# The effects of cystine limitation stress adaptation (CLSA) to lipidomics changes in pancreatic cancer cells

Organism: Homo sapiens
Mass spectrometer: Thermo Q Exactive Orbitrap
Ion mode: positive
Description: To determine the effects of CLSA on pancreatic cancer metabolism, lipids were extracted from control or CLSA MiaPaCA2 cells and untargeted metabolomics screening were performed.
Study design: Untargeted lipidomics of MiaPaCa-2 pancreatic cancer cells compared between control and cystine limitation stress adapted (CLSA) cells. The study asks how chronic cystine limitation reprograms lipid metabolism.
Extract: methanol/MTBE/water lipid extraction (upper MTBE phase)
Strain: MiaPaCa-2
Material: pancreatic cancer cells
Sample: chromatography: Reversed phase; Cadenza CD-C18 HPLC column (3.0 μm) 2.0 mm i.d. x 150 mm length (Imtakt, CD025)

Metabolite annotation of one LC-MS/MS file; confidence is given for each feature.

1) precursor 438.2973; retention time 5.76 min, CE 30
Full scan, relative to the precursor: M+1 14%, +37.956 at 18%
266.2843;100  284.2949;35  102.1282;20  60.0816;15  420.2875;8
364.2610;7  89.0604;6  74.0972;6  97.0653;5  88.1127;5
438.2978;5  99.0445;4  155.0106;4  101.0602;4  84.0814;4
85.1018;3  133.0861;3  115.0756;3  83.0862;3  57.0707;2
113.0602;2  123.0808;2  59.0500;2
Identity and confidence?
[M+H]+ of C21H44NO6P. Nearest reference: LPE O-16:1; the fit is partial. The chain is known only by its carbons and double bonds.
Fragment ions: 83.0862 C6H11+; 84.0814 C5H10N+; 85.1018 C6H13+; 155.0106 C3H8O5P+; 266.2843 C18H36N+; 284.2949 C18H38NO+; 364.2610 C18H39NO4P+ (loss of C3H6O2); 420.2875 C21H43NO5P+ (loss of H2O); 438.2978 C21H45NO6P+ (precursor)

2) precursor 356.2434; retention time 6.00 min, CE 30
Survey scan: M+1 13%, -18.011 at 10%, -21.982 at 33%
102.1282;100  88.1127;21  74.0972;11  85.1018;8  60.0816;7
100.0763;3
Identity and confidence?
Tentative composition C19H34NO5+.
Fragment ions: 60.0816 C3H10N+; 74.0972 C4H12N+; 85.1018 C6H13+; 88.1127 C5H14N+; 102.1282 C6H16N+
Candidates for C19H30O5 [M+NH4]+, with the chance of each: 0.18 Dodecyl gallate, CCCCCCCCCCCCOC(=O)c1cc(O)c(O)c(O)c1; 0.82 none of these

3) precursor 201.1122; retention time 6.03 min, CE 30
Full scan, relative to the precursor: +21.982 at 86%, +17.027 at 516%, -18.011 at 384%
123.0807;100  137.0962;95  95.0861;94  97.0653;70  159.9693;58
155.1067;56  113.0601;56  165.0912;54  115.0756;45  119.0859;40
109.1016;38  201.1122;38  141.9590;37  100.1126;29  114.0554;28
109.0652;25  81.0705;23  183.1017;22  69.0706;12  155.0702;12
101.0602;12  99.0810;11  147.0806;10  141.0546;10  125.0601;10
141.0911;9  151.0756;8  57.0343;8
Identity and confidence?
Not annotated.

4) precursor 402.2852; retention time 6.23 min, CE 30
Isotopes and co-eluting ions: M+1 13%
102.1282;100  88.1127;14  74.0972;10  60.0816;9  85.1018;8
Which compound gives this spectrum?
Tentative composition C21H40NO6+.
Fragment ions: 60.0816 C3H10N+; 74.0972 C4H12N+; 85.1018 C6H13+; 88.1127 C5H14N+; 102.1282 C6H16N+

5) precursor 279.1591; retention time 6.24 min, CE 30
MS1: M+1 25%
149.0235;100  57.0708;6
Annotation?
Composition C16H23O4+; not identified further. Likely class: Benzene and substituted derivatives.
Fragment ions: 57.0708 C4H9+; 149.0235 C8H5O3+

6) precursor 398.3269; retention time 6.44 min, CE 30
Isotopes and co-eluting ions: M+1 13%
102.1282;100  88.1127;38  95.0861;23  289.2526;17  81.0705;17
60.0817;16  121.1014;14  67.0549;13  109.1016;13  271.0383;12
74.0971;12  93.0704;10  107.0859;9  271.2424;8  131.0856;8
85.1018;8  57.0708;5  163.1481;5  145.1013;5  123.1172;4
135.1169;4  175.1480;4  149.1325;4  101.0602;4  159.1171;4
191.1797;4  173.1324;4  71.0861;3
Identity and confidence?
Composition C23H44NO4+; not identified further.
Fragment ions: 57.0708 C4H9+; 67.0549 C5H7+; 81.0705 C6H9+; 85.1018 C6H13+; 93.0704 C7H9+; 95.0861 C7H11+; 107.0859 C8H11+; 109.1016 C8H13+; 121.1014 C9H13+; 123.1172 C9H15+; 131.0856 C10H11+; 135.1169 C10H15+; 145.1013 C11H13+; 149.1325 C11H17+; 163.1481 C12H19+; 175.1480 C13H19+; 271.2424 C20H31+; 289.2526 C20H33O+

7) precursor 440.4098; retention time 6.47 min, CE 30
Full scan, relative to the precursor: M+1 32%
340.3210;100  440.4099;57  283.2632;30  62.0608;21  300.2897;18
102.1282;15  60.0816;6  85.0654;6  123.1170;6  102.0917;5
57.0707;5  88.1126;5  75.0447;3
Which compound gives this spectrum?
Likely formula C27H53NO3 ([M+H]+, ion C27H54NO3+). Likely class: Fatty Acyls.
Fragment ions: 57.0707 C4H9+; 60.0816 C3H10N+; 62.0608 C2H8NO+; 85.0654 C5H9O+; 88.1126 C5H14N+; 102.0917 C5H12NO+; 102.1282 C6H16N+; 123.1170 C9H15+; 283.2632 C18H35O2+; 300.2897 C18H38NO2+; 340.3210 C21H42NO2+; 440.4099 C27H54NO3+ (precursor)
Candidates for C27H53NO3 [M+H]+, with the chance of each: 0.20 CCCCCCCCCCCCCCCC(=O)OCCN1C(C)(C)CC(O)CC1(C)C (in silico); 0.80 none of these

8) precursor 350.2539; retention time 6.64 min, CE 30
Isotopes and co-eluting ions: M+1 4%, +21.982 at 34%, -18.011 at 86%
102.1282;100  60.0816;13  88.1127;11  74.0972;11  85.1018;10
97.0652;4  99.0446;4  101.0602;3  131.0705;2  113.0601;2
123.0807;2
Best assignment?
Tentative composition C17H36NO6+.
Fragment ions: 85.1018 C6H13+; 97.0652 C6H9O+

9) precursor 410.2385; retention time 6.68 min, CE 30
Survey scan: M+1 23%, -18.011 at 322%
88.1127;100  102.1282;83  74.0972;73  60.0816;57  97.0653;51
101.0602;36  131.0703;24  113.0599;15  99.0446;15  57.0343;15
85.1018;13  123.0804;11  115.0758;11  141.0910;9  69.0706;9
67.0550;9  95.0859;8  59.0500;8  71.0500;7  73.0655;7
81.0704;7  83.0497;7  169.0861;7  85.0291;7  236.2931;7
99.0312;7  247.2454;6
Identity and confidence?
Composition C18H36NO9+; not identified further.
Fragment ions: 57.0343 C3H5O+; 59.0500 C3H7O+; 67.0550 C5H7+; 69.0706 C5H9+; 71.0500 C4H7O+; 73.0655 C4H9O+; 81.0704 C6H9+; 83.0497 C5H7O+; 85.0291 C4H5O2+; 85.1018 C6H13+; 95.0859 C7H11+; 97.0653 C6H9O+; 99.0446 C5H7O2+; 101.0602 C5H9O2+; 113.0599 C6H9O2+; 115.0758 C6H11O2+; 123.0804 C8H11O+; 131.0703 C6H11O3+; 141.0910 C8H13O2+; 169.0861 C9H13O3+

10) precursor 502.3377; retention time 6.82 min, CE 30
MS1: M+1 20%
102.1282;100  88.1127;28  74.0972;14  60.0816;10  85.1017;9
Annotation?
Formula only (level 4): ion C26H48NO8+; adduct uncertain.
Fragment ions: 60.0816 C3H10N+; 74.0972 C4H12N+; 85.1017 C6H13+; 88.1127 C5H14N+; 102.1282 C6H16N+

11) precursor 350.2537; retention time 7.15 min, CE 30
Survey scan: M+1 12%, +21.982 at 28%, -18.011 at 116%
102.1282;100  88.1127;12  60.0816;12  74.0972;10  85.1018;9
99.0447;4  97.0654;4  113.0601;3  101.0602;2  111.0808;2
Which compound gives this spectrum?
Tentative composition C17H36NO6+.
Fragment ions: 85.1018 C6H13+

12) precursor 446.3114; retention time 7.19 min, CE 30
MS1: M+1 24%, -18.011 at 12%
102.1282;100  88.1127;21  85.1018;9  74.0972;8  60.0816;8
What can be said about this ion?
Level 4: C23H44NO7+.
Fragment ions: 60.0816 C3H10N+; 74.0972 C4H12N+; 85.1018 C6H13+; 88.1127 C5H14N+; 102.1282 C6H16N+

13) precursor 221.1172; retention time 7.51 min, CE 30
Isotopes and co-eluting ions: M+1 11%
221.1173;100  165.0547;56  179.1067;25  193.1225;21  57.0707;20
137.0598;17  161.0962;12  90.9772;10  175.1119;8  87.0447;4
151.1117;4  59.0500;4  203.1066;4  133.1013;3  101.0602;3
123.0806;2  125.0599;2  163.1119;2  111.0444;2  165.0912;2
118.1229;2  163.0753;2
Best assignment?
Composition C13H17O3+; not identified further.
Fragment ions: 57.0707 C4H9+; 59.0500 C3H7O+; 87.0447 C4H7O2+; 101.0602 C5H9O2+; 123.0806 C8H11O+ (loss of C5H6O2); 125.0599 C7H9O2+ (loss of C6H8O); 133.1013 C10H13+ (loss of C3H4O3); 137.0598 C8H9O2+ (loss of C5H8O); 151.1117 C10H15O+ (loss of C3H2O2); 161.0962 C11H13O+ (loss of C2H4O2); 165.0547 C9H9O3+ (loss of C4H8); 175.1119 C12H15O+ (loss of CH2O2); 179.1067 C11H15O2+ (loss of C2H2O); 193.1225 C12H17O2+ (loss of CO); 203.1066 C13H15O2+ (loss of H2O); 221.1173 C13H17O3+ (precursor)

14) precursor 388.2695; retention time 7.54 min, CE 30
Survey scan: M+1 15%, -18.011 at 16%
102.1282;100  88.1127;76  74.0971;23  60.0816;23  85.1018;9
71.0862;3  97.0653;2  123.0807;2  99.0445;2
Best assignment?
Tentative composition C20H38NO6+.
Fragment ions: 85.1018 C6H13+

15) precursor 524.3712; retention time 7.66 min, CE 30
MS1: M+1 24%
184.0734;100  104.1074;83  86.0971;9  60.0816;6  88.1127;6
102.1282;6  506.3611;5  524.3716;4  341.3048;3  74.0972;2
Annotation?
lysophosphatidylcholine; LPC 18:0; C26H54NO7P; [M+H]+.
Fragment ions: 60.0816 C3H10N+; 86.0971 C5H12N+; 88.1127 C5H14N+; 102.1282 C6H16N+; 104.1074 C5H14NO+; 184.0734 C5H15NO4P+; 506.3611 C26H53NO6P+ (loss of H2O); 524.3716 C26H55NO7P+ (precursor)

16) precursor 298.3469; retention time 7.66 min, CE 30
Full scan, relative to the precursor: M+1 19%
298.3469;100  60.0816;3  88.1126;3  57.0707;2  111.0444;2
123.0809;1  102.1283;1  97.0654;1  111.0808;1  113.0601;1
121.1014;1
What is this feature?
Composition C20H44N+; not identified further.
Fragment ions: 57.0707 C4H9+; 298.3469 C20H44N+ (precursor)

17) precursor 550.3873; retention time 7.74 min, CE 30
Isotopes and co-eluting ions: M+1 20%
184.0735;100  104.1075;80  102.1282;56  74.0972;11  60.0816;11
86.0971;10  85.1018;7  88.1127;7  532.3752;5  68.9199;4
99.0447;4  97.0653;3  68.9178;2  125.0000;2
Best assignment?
LPC 20:1, C28H56NO7P, [M+H]+; lysophosphatidylcholine by its class-specific fragments.
Fragment ions: 60.0816 C3H10N+; 74.0972 C4H12N+; 85.1018 C6H13+; 86.0971 C5H12N+; 88.1127 C5H14N+; 102.1282 C6H16N+; 104.1075 C5H14NO+; 184.0735 C5H15NO4P+; 532.3752 C28H55NO6P+ (loss of H2O)

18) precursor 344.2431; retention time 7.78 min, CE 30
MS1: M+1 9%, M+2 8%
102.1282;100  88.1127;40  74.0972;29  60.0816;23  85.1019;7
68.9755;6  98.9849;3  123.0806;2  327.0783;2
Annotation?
Tentative composition C18H34NO5+.
Fragment ions: 60.0816 C3H10N+; 74.0972 C4H12N+; 85.1019 C6H13+; 88.1127 C5H14N+; 102.1282 C6H16N+

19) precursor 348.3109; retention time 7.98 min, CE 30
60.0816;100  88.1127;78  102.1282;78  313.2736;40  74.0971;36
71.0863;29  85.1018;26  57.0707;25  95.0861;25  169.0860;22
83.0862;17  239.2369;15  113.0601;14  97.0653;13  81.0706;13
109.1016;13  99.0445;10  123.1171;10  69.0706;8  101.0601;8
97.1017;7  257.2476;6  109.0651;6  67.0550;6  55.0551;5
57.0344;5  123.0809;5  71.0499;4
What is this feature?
Composition C19H42NO4+; not identified further.
Fragment ions: 55.0551 C4H7+; 57.0344 C3H5O+; 57.0707 C4H9+; 67.0550 C5H7+; 69.0706 C5H9+; 71.0863 C5H11+; 81.0706 C6H9+; 83.0862 C6H11+; 85.1018 C6H13+; 95.0861 C7H11+; 97.0653 C6H9O+; 97.1017 C7H13+; 99.0445 C5H7O2+; 101.0601 C5H9O2+; 109.0651 C7H9O+; 109.1016 C8H13+; 113.0601 C6H9O2+; 123.0809 C8H11O+; 123.1171 C9H15+; 239.2369 C16H31O+; 257.2476 C16H33O2+ (loss of C3H9NO2); 313.2736 C19H37O3+ (loss of H2O + NH3)

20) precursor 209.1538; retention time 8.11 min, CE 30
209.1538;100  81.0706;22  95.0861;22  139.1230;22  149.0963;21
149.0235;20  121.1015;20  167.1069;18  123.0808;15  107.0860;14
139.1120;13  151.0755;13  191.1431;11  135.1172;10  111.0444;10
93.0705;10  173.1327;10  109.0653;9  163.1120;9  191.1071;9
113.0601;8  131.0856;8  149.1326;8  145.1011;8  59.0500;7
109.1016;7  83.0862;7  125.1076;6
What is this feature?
Composition C13H21O2+; not identified further.
Fragment ions: 59.0500 C3H7O+; 81.0706 C6H9+; 83.0862 C6H11+; 93.0705 C7H9+; 95.0861 C7H11+; 107.0860 C8H11+; 109.0653 C7H9O+; 109.1016 C8H13+; 111.0444 C6H7O2+ (loss of C7H14); 113.0601 C6H9O2+ (loss of C7H12); 121.1015 C9H13+ (loss of C4H8O2); 123.0808 C8H11O+ (loss of C5H10O); 131.0856 C10H11+ (loss of C3H10O2); 135.1172 C10H15+ (loss of C3H6O2); 139.1120 C9H15O+ (loss of C4H6O); 145.1011 C11H13+ (loss of C2H8O2); 149.0963 C10H13O+ (loss of C3H8O); 149.1326 C11H17+ (loss of C2H4O2); 151.0755 C9H11O2+ (loss of C4H10); 163.1120 C11H15O+ (loss of C2H6O); 167.1069 C10H15O2+ (loss of C3H6); 173.1327 C13H17+ (loss of 2 H2O); 191.1431 C13H19O+ (loss of H2O); 209.1538 C13H21O2+ (precursor)

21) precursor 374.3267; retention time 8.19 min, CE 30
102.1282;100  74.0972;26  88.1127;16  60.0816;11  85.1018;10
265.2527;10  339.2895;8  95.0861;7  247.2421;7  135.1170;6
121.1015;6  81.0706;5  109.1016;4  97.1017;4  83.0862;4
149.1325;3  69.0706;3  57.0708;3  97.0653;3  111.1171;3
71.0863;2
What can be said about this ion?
Composition C21H44NO4+; not identified further.
Fragment ions: 81.0706 C6H9+; 83.0862 C6H11+; 85.1018 C6H13+; 95.0861 C7H11+; 97.1017 C7H13+; 109.1016 C8H13+; 121.1015 C9H13+; 135.1170 C10H15+; 247.2421 C18H31+; 265.2527 C18H33O+; 339.2895 C21H39O3+ (loss of H2O + NH3)

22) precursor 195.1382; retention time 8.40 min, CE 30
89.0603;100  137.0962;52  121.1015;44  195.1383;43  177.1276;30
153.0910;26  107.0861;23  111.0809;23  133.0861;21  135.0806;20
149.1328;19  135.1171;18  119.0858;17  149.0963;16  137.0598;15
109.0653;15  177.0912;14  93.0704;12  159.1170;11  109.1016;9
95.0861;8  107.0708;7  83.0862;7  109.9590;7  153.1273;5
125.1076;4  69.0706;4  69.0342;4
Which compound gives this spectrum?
Composition C12H19O2+; not identified further.
Fragment ions: 83.0862 C6H11+; 93.0704 C7H9+; 95.0861 C7H11+; 107.0861 C8H11+ (loss of C4H8O2); 109.0653 C7H9O+ (loss of C5H10O); 109.1016 C8H13+ (loss of C4H6O2); 111.0809 C7H11O+ (loss of C5H8O); 119.0858 C9H11+ (loss of C3H8O2); 121.1015 C9H13+ (loss of C3H6O2); 135.0806 C9H11O+ (loss of C3H8O); 135.1171 C10H15+ (loss of C2H4O2); 137.0598 C8H9O2+ (loss of C4H10); 137.0962 C9H13O+ (loss of C3H6O); 149.0963 C10H13O+ (loss of C2H6O); 149.1328 C11H17+ (loss of CH2O2); 153.0910 C9H13O2+ (loss of C3H6); 153.1273 C10H17O+ (loss of C2H2O); 159.1170 C12H15+ (loss of 2 H2O); 177.1276 C12H17O+ (loss of H2O); 195.1383 C12H19O2+ (precursor)
